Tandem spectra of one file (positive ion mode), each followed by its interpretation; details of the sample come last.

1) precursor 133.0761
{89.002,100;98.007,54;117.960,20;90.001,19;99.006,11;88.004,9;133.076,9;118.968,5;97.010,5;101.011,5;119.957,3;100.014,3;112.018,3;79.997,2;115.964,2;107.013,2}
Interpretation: No confident match or formula. Elutes at 8.2 min.

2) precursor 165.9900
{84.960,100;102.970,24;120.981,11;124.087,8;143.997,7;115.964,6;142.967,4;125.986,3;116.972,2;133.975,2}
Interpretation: Not annotated. Elutes at 8.3 min.

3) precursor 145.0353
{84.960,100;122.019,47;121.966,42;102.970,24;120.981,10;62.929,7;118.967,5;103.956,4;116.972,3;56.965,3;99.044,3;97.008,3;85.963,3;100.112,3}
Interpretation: No confident match or formula. Elutes at 8.7 min.

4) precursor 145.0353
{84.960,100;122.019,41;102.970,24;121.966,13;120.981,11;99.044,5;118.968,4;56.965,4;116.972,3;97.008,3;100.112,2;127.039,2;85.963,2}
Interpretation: Not annotated. Elutes at 9.0 min.

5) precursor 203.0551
{111.044,100 <C6H7O2+ (C2H4O4 lost)>;83.049,57 <C5H7O+ (C3H4O5 lost)>;69.034,30 <C4H5O+ (C4H6O5 lost)>;84.960,30;131.974,13;161.097,10;133.975,8;55.055,8 <C4H7+ (C4H4O6 lost)>;60.045,7;132.969,7;81.034,7 <C5H5O+ (C3H6O5 lost)>;158.061,7;162.007,6;161.945,6;145.105,6;89.964,6;139.983,6;163.002,5}
Interpretation: The ion is C8H11O6+. (p = 0.98). Elutes at 9.1 min.

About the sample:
Source given for the study: environmental samples
Acquired on: Q Exactive
Preparation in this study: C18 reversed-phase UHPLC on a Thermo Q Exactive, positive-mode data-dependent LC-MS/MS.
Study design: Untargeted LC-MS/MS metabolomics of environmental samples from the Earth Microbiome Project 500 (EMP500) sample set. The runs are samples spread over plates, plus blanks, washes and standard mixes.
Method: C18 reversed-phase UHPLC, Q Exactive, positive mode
Data set: EMP 500 Metabolomics
Keywords: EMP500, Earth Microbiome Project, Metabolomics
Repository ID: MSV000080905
